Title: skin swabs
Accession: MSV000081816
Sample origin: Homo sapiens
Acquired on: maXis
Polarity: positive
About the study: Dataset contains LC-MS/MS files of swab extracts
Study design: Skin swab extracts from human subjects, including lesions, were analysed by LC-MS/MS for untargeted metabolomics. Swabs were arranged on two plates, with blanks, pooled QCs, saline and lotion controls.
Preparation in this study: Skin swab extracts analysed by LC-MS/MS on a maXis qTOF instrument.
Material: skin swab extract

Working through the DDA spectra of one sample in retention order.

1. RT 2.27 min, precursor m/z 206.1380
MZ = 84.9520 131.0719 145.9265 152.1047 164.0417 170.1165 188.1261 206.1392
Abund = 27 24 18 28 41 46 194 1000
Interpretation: Likely formula C9H19NO4 ([M+H]+, ion C9H20NO4+). Estimated probability 0.90.
Fragment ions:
- 206.1392: precursor
- 188.1261: C9H18NO3+ (loss of H2O)
- 170.1165: C9H16NO2+ (loss of 2 H2O)
- 131.0719: C6H11O3+ (loss of C3H9NO)

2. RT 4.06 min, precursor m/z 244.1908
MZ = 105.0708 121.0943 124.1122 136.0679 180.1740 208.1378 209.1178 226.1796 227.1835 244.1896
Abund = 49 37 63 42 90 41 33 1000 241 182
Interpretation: Likely formula C13H25NO3 ([M+H]+, ion C13H26NO3+). Estimated probability 0.97.
Fragment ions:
- 244.1896: precursor
- 226.1796: C13H24NO2+ (loss of H2O)
- 180.1740: C12H22N+ (loss of CH2O2 + H2O)
- 124.1122: C8H14N+
- 105.0708: C8H9+

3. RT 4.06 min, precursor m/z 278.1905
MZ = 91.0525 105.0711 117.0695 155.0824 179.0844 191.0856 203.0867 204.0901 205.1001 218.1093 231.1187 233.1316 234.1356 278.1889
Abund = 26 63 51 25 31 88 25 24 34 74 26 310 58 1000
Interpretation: Ion formula C20H24N+; adduct and structure open. Class: Dibenzocycloheptenes. Estimated probability 1.00.
Fragment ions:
- 278.1889: precursor
- 233.1316: C18H17+ (loss of C2H7N)
- 205.1001: C16H13+ (loss of C4H11N)
- 191.0856: C15H11+ (loss of C5H13N)
- 179.0844: C14H11+ (loss of C6H13N)
- 117.0695: C9H9+
- 105.0711: C8H9+
- 91.0525: C7H7+

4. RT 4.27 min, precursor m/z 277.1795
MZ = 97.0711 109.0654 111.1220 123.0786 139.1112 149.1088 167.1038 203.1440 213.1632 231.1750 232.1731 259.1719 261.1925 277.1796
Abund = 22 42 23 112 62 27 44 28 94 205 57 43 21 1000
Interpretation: Ion formula C17H25O3+; adduct and structure open. Estimated probability 0.98.
Fragment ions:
- 277.1796: precursor
- 259.1719: C17H23O2+ (loss of H2O)
- 231.1750: C16H23O+ (loss of CH2O2)
- 213.1632: C16H21+ (loss of CH2O2 + H2O)
- 203.1440: C14H19O+ (loss of C3H6O2)
- 139.1112: C9H15O+
- 123.0786: C8H11O+
- 109.0654: C7H9O+

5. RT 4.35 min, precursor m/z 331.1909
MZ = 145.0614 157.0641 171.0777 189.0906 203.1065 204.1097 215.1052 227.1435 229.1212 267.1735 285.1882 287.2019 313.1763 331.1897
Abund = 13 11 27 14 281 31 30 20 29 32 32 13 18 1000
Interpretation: Ion formula C20H27O4+; adduct and structure open. Class: Prenol lipids. Estimated probability 1.00.
Fragment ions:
- 331.1897: precursor
- 313.1763: C20H25O3+ (loss of H2O)
- 287.2019: C19H27O2+ (loss of CO2)
- 267.1735: C19H23O+ (loss of CH2O2 + H2O)
- 229.1212: C15H17O2+
- 227.1435: C16H19O+
- 215.1052: C14H15O2+
- 203.1065: C13H15O2+
- 189.0906: C12H13O2+
- 157.0641: C11H9O+

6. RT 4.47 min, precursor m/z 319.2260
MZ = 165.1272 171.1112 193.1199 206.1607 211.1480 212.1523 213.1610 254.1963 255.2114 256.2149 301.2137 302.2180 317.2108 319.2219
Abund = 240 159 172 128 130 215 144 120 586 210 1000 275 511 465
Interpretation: Ion formula C20H31O3+; adduct and structure open. Estimated probability 0.99.
Fragment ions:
- 301.2137: C20H29O2+ (loss of H2O)
- 255.2114: C19H27+ (loss of CH2O2 + H2O)
- 213.1610: C16H21+
- 193.1199: C12H17O2+
- 165.1272: C11H17O+

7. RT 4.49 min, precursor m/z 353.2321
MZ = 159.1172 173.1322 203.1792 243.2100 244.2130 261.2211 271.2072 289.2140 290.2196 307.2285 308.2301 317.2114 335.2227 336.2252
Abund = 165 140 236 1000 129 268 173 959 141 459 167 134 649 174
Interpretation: Ion formula C20H33O5+; adduct and structure open. Estimated probability 1.00.
Fragment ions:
- 335.2227: C20H31O4+ (loss of H2O)
- 317.2114: C20H29O3+ (loss of 2 H2O)
- 307.2285: C19H31O3+ (loss of CH2O2)
- 289.2140: C19H29O2+ (loss of CH2O2 + H2O)
- 271.2072: C19H27O+ (loss of CH6O4)
- 261.2211: C18H29O+ (loss of C2H4O4)
- 243.2100: C18H27+
- 203.1792: C15H23+
- 173.1322: C13H17+
- 159.1172: C12H15+

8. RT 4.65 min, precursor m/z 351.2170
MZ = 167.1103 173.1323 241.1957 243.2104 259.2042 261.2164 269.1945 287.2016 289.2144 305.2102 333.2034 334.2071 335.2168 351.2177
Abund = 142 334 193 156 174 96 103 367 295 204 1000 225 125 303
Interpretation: Likely formula C20H30O5 ([M+H]+, ion C20H31O5+). Estimated probability 0.72.
Fragment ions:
- 351.2177: precursor
- 333.2034: C20H29O4+ (loss of H2O)
- 305.2102: C19H29O3+ (loss of CH2O2)
- 289.2144: C19H29O2+ (loss of CH2O3)
- 287.2016: C19H27O2+ (loss of CH2O2 + H2O)
- 259.2042: C18H27O+ (loss of C2H4O4)
- 243.2104: C18H27+
- 241.1957: C18H25+
- 173.1323: C13H17+

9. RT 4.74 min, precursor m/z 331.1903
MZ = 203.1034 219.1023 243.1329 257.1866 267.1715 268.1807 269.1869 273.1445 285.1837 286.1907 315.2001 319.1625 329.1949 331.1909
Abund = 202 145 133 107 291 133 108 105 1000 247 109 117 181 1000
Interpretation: Ion formula C20H27O4+; adduct and structure open. Estimated probability 0.98.
Fragment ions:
- 331.1909: precursor
- 285.1837: C19H25O2+ (loss of CH2O2)
- 269.1869: C19H25O+ (loss of CH2O3)
- 267.1715: C19H23O+ (loss of CH2O2 + H2O)
- 257.1866: C18H25O+ (loss of C2H2O3)
- 219.1023: C13H15O3+
Chance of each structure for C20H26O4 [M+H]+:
- 24% Carnosol, CC(C)c1cc2c(c(O)c1O)C13CCCC(C)(C)C1CC2OC3=O
- 76% other

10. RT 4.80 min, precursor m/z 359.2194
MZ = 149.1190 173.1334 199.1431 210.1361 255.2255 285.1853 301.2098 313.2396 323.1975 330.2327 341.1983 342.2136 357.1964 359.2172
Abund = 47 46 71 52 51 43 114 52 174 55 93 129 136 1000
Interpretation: Ion formula C20H32NaO4+; adduct and structure open. This ion alone may not settle the call. Estimated probability 0.97.
Fragment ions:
- 359.2172: precursor
- 301.2098: C18H30NaO2+ (loss of C2H2O2)
- 173.1334: C13H17+

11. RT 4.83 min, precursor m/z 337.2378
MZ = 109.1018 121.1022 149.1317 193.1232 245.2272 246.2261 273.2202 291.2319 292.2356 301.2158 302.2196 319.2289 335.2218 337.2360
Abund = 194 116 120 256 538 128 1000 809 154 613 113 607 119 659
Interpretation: Level 3: related to the [M+H]+ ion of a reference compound, C=CC1(C)CC(O)C2(CCC3C(C)(C(=O)O)CCCC3(C)C2=O)C1, with +H2 (+2.0157 Da). Formula C20H32O4, [M+H]+. Treat the relationship as a lead only.
Fragment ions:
- 337.2360: precursor
- 319.2289: C20H31O3+ (loss of H2O)
- 301.2158: C20H29O2+ (loss of 2 H2O)
- 291.2319: C19H31O2+ (loss of CH2O2)
- 273.2202: C19H29O+ (loss of CH2O2 + H2O)
- 245.2272: C18H29+ (loss of C2H4O4)
- 193.1232: C12H17O2+
- 149.1317: C11H17+
- 121.1022: C9H13+
- 109.1018: C8H13+

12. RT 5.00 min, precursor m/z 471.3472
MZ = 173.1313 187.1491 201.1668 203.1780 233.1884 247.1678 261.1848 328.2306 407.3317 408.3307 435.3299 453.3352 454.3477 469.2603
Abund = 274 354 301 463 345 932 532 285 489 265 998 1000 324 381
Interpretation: Ion formula C30H47O4+; adduct and structure open. Estimated probability 0.99.
Fragment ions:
- 453.3352: C30H45O3+ (loss of H2O)
- 435.3299: C30H43O2+ (loss of 2 H2O)
- 407.3317: C29H43O+ (loss of CH2O2 + H2O)
- 261.1848: C17H25O2+
- 247.1678: C16H23O2+
- 233.1884: C16H25O+
- 203.1780: C15H23+
- 187.1491: C14H19+
- 173.1313: C13H17+

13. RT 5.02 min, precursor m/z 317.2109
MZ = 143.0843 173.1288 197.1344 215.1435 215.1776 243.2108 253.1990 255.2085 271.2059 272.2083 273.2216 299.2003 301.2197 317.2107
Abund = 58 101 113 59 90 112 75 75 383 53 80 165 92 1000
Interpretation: Ion formula C20H29O3+; adduct and structure open. Estimated probability 0.99.
Fragment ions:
- 317.2107: precursor
- 299.2003: C20H27O2+ (loss of H2O)
- 273.2216: C19H29O+ (loss of CO2)
- 271.2059: C19H27O+ (loss of CH2O2)
- 255.2085: C19H27+ (loss of CH2O3)
- 243.2108: C18H27+ (loss of C2H2O3)
- 215.1776: C16H23+
- 215.1435: C15H19O+
- 197.1344: C15H17+
- 143.0843: C11H11+

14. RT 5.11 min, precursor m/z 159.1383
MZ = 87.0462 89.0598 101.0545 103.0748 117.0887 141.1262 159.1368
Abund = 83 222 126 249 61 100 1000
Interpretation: Likely formula C9H18O2 ([M+H]+, ion C9H19O2+). Estimated probability 0.99.
Fragment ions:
- 159.1368: precursor
- 141.1262: C9H17O+ (loss of H2O)
- 103.0748: C5H11O2+ (loss of C4H8)
Chance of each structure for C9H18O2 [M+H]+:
- 14% 7-methyloctanoic acid, CC(C)CCCCCC(=O)O
- 9% Perlargonic acid, CCCCCCCCC(=O)O
- 5% 4-Methyl-octanoic Acid, CCCCC(C)CCC(=O)O
- 4% 6-methyloctanoic acid, CCC(C)CCCCC(=O)O
- 3% 2-methyloctanoic acid, CCCCCCC(C)C(=O)O
- 65% other

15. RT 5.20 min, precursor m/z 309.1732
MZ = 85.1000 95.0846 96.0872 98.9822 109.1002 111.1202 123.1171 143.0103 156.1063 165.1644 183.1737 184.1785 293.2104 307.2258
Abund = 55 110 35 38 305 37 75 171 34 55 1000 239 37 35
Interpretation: Likely formula C14H28O5S ([M+H]+, ion C14H29O5S+). Estimated probability 0.93.
Fragment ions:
- 183.1737: C12H23O+
- 165.1644: C12H21+
- 123.1171: C9H15+
- 109.1002: C8H13+
- 95.0846: C7H11+
- 85.1000: C6H13+
Chance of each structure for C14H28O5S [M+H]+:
- 43% 2-dodecanoyloxyethanesulfonic acid, CCCCCCCCCCCC(=O)OCCS(=O)(=O)O
- 57% other

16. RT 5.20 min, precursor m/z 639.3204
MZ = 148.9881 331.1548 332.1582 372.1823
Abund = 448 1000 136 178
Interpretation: Ion formula C28H56NaO10S2+; adduct and structure open. Estimated probability 0.94.
Fragment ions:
- 148.9881: C2H6NaO4S+

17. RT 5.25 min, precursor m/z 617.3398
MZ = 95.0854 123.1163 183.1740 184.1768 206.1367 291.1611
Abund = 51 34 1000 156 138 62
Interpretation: Ion formula C28H57O10S2+; adduct and structure open. Estimated probability 0.96.
Fragment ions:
- 183.1740: C12H23O+
- 95.0854: C7H11+
Chance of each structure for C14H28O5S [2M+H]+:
- 30% 2-dodecanoyloxyethanesulfonic acid, CCCCCCCCCCCC(=O)OCCS(=O)(=O)O
- 70% other

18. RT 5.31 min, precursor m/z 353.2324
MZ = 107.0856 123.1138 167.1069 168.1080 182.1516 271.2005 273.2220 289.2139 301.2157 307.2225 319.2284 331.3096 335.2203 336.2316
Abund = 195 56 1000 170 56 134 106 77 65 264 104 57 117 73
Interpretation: Ion formula C20H33O5+; adduct and structure open. Estimated probability 0.91.
Fragment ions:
- 335.2203: C20H31O4+ (loss of H2O)
- 289.2139: C19H29O2+ (loss of CH2O2 + H2O)
- 273.2220: C19H29O+ (loss of CH4O4)
- 167.1069: C10H15O2+
- 107.0856: C8H11+

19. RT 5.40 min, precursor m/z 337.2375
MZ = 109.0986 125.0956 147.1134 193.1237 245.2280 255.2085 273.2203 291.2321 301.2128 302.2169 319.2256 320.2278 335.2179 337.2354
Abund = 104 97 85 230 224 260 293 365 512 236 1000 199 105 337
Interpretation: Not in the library, but it fragments like a known compound (C=CC1(C)CC(O)C2(CCC3C(C)(C(=O)O)CCCC3(C)C2=O)C1) offset by +2.0157 = +H2. Ion C20H33O4+, neutral C20H32O4. The scaffold is a hypothesis.
Fragment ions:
- 337.2354: precursor
- 319.2256: C20H31O3+ (loss of H2O)
- 301.2128: C20H29O2+ (loss of 2 H2O)
- 291.2321: C19H31O2+ (loss of CH2O2)
- 273.2203: C19H29O+ (loss of CH2O2 + H2O)
- 255.2085: C19H27+ (loss of CH6O4)
- 245.2280: C18H29+ (loss of C2H4O4)
- 193.1237: C12H17O2+
- 125.0956: C8H13O+

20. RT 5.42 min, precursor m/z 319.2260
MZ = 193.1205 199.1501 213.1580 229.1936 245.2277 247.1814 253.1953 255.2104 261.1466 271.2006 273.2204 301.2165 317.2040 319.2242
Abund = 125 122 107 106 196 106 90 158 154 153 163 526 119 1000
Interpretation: Ion formula C20H31O3+; adduct and structure open. Estimated probability 0.99.
Fragment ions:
- 319.2242: precursor
- 301.2165: C20H29O2+ (loss of H2O)
- 273.2204: C19H29O+ (loss of CH2O2)
- 261.1466: C16H21O3+ (loss of C4H10)
- 255.2104: C19H27+ (loss of CH2O2 + H2O)
- 253.1953: C19H25+ (loss of CH6O3)
- 245.2277: C18H29+ (loss of C2H2O3)
- 229.1936: C17H25+ (loss of C3H6O3)
- 199.1501: C15H19+
- 193.1205: C12H17O2+

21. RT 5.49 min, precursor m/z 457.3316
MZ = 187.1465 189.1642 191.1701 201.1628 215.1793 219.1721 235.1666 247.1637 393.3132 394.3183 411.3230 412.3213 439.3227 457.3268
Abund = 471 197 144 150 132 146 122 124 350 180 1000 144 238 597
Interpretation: Ion formula C29H45O4+; adduct and structure open. Estimated probability 0.98.
Fragment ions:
- 457.3268: precursor
- 439.3227: C29H43O3+ (loss of H2O)
- 411.3230: C28H43O2+ (loss of CH2O2)
- 393.3132: C28H41O+ (loss of CH2O2 + H2O)
- 235.1666: C15H23O2+
- 219.1721: C15H23O+
- 215.1793: C16H23+
- 201.1628: C15H21+
- 189.1642: C14H21+
- 187.1465: C14H19+

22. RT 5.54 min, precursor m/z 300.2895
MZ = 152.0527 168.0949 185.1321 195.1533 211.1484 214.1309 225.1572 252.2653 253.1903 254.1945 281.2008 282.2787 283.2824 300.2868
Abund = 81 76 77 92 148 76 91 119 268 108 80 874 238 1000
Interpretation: Ion formula C18H38NO2+; adduct and structure open. Estimated probability 0.98.
Fragment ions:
- 300.2868: precursor
- 282.2787: C18H36NO+ (loss of H2O)
- 252.2653: C17H34N+ (loss of CH4O2)
Chance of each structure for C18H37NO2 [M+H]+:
- 10% 3-dehydro-sphinganine, CCCCCCCCCCCCCCCC(=O)C(N)CO
- 90% other

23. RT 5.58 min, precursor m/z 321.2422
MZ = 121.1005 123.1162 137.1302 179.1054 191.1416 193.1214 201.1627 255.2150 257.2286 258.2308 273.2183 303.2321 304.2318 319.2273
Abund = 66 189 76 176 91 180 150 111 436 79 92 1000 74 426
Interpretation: Ion formula C20H33O3+; adduct and structure open. Estimated probability 1.00.
Fragment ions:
- 303.2321: C20H31O2+ (loss of H2O)
- 273.2183: C19H29O+ (loss of CH4O2)
- 257.2286: C19H29+ (loss of CH2O2 + H2O)
- 201.1627: C15H21+
- 193.1214: C12H17O2+
- 191.1416: C13H19O+
- 179.1054: C11H15O2+
- 123.1162: C9H15+
- 121.1005: C9H13+

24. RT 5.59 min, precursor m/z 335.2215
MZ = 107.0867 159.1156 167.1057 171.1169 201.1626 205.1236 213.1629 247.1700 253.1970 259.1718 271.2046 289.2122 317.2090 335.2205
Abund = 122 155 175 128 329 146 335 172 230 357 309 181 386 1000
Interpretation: Ion formula C20H31O4+; adduct and structure open. Estimated probability 0.98.
Fragment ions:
- 335.2205: precursor
- 317.2090: C20H29O3+ (loss of H2O)
- 271.2046: C19H27O+ (loss of CH2O2 + H2O)
- 259.1718: C17H23O2+ (loss of C3H8O2)
- 253.1970: C19H25+ (loss of CH6O4)
- 247.1700: C16H23O2+ (loss of C4H8O2)
- 213.1629: C16H21+
- 205.1236: C13H17O2+
- 201.1626: C15H21+
- 171.1169: C13H15+
- 167.1057: C10H15O2+
- 159.1156: C12H15+
- 107.0867: C8H11+

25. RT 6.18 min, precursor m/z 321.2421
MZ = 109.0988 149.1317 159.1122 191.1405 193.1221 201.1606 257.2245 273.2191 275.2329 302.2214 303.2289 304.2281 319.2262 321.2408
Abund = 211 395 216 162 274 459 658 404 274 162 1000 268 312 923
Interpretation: Ion formula C20H33O3+; adduct and structure open. Estimated probability 0.99.
Fragment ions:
- 321.2408: precursor
- 303.2289: C20H31O2+ (loss of H2O)
- 273.2191: C19H29O+ (loss of CH4O2)
- 257.2245: C19H29+ (loss of CH2O2 + H2O)
- 193.1221: C12H17O2+
- 149.1317: C11H17+

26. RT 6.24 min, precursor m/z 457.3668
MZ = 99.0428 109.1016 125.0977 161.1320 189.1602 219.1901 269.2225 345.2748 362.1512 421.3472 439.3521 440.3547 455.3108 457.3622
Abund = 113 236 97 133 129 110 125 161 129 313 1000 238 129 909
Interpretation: Ion formula C30H49O3+; adduct and structure open. Estimated probability 0.94.
Fragment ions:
- 457.3622: precursor
- 439.3521: C30H47O2+ (loss of H2O)
- 421.3472: C30H45O+ (loss of 2 H2O)
- 345.2748: C23H37O2+
- 161.1320: C12H17+
- 125.0977: C8H13O+
- 109.1016: C8H13+
- 99.0428: C5H7O2+

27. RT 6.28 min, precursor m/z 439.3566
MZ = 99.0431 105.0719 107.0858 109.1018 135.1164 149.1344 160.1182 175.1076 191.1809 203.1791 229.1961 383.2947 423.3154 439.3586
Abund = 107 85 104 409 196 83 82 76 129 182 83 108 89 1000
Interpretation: Ion formula C30H47O2+; adduct and structure open. Estimated probability 0.95.
Fragment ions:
- 439.3586: precursor
- 383.2947: C26H39O2+ (loss of C4H8)
- 229.1961: C17H25+
- 203.1791: C15H23+
- 191.1809: C14H23+
- 135.1164: C10H15+
- 109.1018: C8H13+
- 107.0858: C8H11+
- 99.0431: C5H7O2+

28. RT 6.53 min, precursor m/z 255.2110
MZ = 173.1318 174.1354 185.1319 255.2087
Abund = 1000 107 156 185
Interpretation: Ion formula C19H27+; adduct and structure open. Estimated probability 1.00.
Fragment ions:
- 255.2087: precursor
- 185.1319: C14H17+ (loss of C5H10)
- 173.1318: C13H17+ (loss of C6H10)
Chance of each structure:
- 30% C=C1CCCC2(C)c3ccc(C(C)C)cc3CCC12 as [M+H]+
- 28% 18-Norabieta-8,11,13-trien-4-ol, CC(C)c1ccc2c(c1)CCC1C(C)(O)CCCC21C as [M+H-H2O]+
- 6% C=C1CCC(C)C2c3ccc(C(C)C)cc3CCC12 as [M+H]+
- 5% CC1=CCC2(C)c3ccc(C(C)C)cc3CCC2C1 as [M+H]+
- 31% other

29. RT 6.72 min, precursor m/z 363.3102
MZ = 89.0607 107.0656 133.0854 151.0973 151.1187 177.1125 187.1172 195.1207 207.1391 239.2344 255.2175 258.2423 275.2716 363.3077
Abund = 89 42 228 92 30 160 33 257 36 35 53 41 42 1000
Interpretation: Ion formula C20H43O5+; adduct and structure open. Class: Organooxygen compounds. May be an in-source fragment. Estimated probability 0.99.
Fragment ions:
- 363.3077: precursor
- 195.1207: C8H19O5+
- 151.0973: C6H15O4+

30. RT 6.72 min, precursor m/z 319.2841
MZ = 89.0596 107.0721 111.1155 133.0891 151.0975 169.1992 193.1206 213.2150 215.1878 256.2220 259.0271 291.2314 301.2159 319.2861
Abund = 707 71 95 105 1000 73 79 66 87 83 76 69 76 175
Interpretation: Likely formula C18H38O4 ([M+H]+, ion C18H39O4+). Class: Organooxygen compounds. Estimated probability 0.98.
Fragment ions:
- 319.2861: precursor
- 151.0975: C6H15O4+
- 111.1155: C8H15+
Chance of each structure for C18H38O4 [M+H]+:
- 21% Triethylene Glycol Monododecyl Ether, CCCCCCCCCCCCOCCOCCOCCO
- 79% other

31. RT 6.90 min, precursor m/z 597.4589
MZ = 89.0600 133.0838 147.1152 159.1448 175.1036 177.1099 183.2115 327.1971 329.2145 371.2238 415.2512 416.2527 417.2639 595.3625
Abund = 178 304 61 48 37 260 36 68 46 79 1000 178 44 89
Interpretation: Likely formula C31H64O10 ([M+H]+, ion C31H65O10+). Class: Organooxygen compounds. Estimated probability 0.91.
Fragment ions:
- 415.2512: C18H39O10+
- 371.2238: C16H35O9+
- 177.1099: C8H17O4+
- 147.1152: C11H15+
- 89.0600: C4H9O2+
Chance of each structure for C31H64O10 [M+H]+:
- 7% CCCCCCCCCCCC(C)OCCOCCOCCOCCOCCOCCOCCOCCOCCO (in silico)
- 6% CCCCCCCCCCCCCOCCOCCOCCOCCOCCOCCOCCOCCOCCO
- 4% CCCCCCCC(CCCCC)OCCOCCOCCOCCOCCOCCOCCOCCOCCO
- 83% other

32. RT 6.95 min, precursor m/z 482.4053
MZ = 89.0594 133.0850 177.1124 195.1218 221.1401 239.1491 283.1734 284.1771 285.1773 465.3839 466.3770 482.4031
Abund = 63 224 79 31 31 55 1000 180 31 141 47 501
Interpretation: Likely formula C25H52O7 ([M+NH4]+, ion C25H56NO7+). Class: Organooxygen compounds. Estimated probability 0.95.
Fragment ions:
- 482.4031: precursor
- 466.3770: C24H52NO7+ (loss of CH4)
- 283.1734: C12H27O7+
- 239.1491: C10H23O6+
Chance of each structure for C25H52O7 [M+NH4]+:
- 30% CCCCCCCCCCCCCOCCOCCOCCOCCOCCOCCO
- 6% CCCCCCCCCCCC(C)OCCOCCOCCOCCOCCOCCO (in silico)
- 3% CCCCCCC(CCCCC)COCCOCCOCCOCCOCCOCCO
- 61% other

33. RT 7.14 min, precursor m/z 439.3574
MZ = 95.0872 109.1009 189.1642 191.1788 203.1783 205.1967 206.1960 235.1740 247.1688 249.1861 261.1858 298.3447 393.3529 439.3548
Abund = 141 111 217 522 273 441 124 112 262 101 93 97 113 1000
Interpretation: Ion formula C30H47O2+; adduct and structure open. Class: Prenol lipids. Estimated probability 1.00.
Fragment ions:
- 439.3548: precursor
- 393.3529: C29H45+ (loss of CH2O2)
- 261.1858: C17H25O2+
- 249.1861: C16H25O2+
- 247.1688: C16H23O2+
- 205.1967: C15H25+
- 203.1783: C15H23+
- 191.1788: C14H23+
- 189.1642: C14H21+
- 109.1009: C8H13+
- 95.0872: C7H11+
